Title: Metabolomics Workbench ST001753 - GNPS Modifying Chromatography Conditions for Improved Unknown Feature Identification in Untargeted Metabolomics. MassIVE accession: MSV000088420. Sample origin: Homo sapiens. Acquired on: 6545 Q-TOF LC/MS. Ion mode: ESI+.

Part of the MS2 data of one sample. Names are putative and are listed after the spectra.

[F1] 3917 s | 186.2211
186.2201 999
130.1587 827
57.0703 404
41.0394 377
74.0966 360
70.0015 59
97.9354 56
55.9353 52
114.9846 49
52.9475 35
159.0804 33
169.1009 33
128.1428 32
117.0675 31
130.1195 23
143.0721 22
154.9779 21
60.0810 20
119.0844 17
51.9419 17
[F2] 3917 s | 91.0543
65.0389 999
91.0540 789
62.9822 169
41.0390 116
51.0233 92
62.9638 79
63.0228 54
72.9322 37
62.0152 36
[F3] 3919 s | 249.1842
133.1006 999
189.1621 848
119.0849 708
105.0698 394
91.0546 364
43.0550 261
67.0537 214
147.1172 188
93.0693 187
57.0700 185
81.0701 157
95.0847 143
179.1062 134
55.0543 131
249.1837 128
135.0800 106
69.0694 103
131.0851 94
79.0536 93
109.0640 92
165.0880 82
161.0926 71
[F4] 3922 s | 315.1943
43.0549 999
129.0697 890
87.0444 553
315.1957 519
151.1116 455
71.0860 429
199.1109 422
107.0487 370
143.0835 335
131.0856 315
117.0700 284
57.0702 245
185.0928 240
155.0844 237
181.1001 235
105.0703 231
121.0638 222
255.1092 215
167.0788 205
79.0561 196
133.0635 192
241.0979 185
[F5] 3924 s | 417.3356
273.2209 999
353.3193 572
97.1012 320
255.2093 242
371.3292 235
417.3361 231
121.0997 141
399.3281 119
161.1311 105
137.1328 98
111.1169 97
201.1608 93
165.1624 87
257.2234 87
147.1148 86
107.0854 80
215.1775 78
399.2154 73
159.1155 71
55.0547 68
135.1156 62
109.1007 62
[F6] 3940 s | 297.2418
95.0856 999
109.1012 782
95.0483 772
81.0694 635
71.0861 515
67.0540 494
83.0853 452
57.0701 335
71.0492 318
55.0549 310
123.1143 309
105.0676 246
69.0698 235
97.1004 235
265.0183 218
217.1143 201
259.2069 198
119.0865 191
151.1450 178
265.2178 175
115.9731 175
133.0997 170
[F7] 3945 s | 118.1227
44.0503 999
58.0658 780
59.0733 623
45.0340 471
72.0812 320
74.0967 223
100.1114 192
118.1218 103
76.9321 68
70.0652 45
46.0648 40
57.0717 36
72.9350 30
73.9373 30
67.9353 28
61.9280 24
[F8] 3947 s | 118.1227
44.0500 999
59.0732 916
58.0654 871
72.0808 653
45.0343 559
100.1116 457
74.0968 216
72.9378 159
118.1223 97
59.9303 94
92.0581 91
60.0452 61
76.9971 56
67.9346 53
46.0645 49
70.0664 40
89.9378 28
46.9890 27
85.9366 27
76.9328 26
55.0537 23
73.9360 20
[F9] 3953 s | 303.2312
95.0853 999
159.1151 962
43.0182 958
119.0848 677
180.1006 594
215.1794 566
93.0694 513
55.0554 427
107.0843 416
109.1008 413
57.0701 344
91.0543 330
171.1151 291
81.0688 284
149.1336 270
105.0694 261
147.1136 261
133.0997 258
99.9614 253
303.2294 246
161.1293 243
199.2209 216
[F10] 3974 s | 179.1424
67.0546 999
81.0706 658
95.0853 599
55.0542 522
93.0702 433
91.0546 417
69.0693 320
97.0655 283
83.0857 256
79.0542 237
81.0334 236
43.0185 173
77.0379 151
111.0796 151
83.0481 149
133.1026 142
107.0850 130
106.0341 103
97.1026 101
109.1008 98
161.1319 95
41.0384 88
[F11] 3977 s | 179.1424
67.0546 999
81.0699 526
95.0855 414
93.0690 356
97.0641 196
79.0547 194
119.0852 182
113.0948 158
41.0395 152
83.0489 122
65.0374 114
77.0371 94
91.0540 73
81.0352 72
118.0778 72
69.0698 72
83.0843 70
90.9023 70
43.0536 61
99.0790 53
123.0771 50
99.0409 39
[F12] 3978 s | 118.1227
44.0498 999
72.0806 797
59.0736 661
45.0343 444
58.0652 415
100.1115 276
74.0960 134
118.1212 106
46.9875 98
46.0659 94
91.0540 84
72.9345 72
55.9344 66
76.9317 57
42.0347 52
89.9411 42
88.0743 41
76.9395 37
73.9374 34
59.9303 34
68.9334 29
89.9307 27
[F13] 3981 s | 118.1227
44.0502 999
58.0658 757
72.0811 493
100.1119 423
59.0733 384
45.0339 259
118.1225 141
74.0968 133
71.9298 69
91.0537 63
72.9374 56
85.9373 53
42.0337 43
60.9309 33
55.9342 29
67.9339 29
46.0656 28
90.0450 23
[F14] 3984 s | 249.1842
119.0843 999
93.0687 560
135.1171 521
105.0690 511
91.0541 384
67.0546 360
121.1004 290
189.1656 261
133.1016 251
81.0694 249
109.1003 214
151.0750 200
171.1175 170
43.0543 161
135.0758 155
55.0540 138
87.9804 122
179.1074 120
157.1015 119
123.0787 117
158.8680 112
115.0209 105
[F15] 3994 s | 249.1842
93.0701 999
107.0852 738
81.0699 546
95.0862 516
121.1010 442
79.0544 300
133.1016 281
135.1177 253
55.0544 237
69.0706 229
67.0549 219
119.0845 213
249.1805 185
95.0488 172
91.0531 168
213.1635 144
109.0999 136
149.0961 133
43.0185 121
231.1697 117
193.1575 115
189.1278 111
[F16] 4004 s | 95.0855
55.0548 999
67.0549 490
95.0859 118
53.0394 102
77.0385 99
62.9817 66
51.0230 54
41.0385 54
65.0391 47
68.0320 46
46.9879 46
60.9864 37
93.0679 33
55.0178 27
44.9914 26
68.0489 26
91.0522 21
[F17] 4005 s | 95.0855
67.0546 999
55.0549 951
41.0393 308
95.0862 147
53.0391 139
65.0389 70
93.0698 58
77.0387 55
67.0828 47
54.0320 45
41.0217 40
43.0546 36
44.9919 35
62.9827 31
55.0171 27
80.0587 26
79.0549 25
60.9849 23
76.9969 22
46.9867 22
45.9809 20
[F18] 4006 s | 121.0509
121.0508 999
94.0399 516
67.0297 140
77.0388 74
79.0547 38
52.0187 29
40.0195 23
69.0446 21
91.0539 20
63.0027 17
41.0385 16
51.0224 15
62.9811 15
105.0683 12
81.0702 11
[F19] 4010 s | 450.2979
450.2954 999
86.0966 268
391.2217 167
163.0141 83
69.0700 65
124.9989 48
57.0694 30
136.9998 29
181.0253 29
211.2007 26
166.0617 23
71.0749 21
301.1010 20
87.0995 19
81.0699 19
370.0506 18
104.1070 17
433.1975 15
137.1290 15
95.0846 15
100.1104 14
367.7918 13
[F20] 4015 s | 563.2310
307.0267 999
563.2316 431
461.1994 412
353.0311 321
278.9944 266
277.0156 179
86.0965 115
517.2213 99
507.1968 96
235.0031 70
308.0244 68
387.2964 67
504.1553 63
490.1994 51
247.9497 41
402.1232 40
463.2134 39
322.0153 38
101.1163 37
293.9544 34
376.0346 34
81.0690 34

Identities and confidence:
F1 (186.2211): Ion formula C12H28N+; adduct and structure open. Likely class: Organonitrogen compounds.
F2 (91.0543): Assigned ions: 65.0389 C5H5+, 51.0233 C4H3+, 41.0390 C3H5+. Ion formula C7H7+; adduct and structure open. Confidence 0.99.
F3 (249.1842): Ion formula C16H25O2+; adduct and structure open.
F4 (315.1943): Ion formula C20H27O3+; adduct and structure open.
F5 (417.3356): Fragment formulas: 353.3193 C26H41+, 273.2209 C19H29O+, 97.1012 C7H13+. Ion formula C27H45O3+; adduct and structure open. Confidence 1.00.
F6 (297.2418): Ion formula C18H33O3+; adduct and structure open.
F7 (118.1227): Level 3: C6H15NO | [M+H]+ | N,N-Diethylethanolamine or isomer | C(CO)N(CC)CC. Compound class: Organonitrogen compounds.
F8 (118.1227): The precursor loses C4H11N (diethylamine) to 45.0343. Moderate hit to N,N-Diethylethanolamine, CCN(CC)CCO; C6H15NO as [M+H]+. The formula is firmer than the structure. Belongs to Organic nitrogen compounds > Organonitrogen compounds.
F9 (303.2312): Ion formula C20H31O2+; adduct and structure open.
F10 (179.1424): Ion formula C12H19O+; adduct and structure open. Confidence 1.00.
F11 (179.1424): Assigned ions: 95.0855 C7H11+, 93.0690 C7H9+, 81.0699 C6H9+, 67.0546 C5H7+. Ion formula C12H19O+; adduct and structure open. Confidence 1.00.
Structure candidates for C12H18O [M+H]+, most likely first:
- cyclododec-3-yn-1-one, O=C1CC#CCCCCCCCC1, p=10%
- none of these, p=90%
F12 (118.1227): Peaks explained: 72.0806 C4H10N+, 58.0652 C3H8N+, 45.0343 C2H5O+, 44.0498 C2H6N+. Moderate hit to N,N-Diethylethanolamine, C(CO)N(CC)CC; C6H15NO as [M+H]+. The formula is firmer than the structure.
F13 (118.1227): Fragment formulas: 58.0658 C3H8N+, 44.0502 C2H6N+. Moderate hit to N,N-Diethylethanolamine, N(CC)(CC)CCO; C6H15NO as [M+H]+. The formula is firmer than the structure.
F14 (249.1842): Ion C16H25O2+, likely [M+H]+ of C16H24O2; structure open.
F15 (249.1842): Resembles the [M+H-H2O]+ spectrum of FA 18:3;O (m/z 277.2162); the precursor differs by -C2H4. That gives C16H25O2+. The scaffold is a hypothesis.
F16 (95.0855): Ion formula C7H11+; adduct and structure open.
F17 (95.0855): Fragments: 67.0546 C5H7+, 65.0389 C5H5+, 55.0549 C4H7+, 53.0391 C4H5+, 41.0393 C3H5+. Ion formula C7H11+; adduct and structure open. Confidence 1.00.
F18 (121.0509): Formula C5H4N4, ion [M+H]+. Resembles Purine (c1ncc2nc[nH]c2n1) but not peak for peak; possibly an isomer. Class: Imidazopyrimidines.
F19 (450.2979): Ion formula C22H45NO6P+; adduct and structure open. Likely class: Glycerophospholipids. Confidence 0.98.
F20 (563.2310): Unassigned.
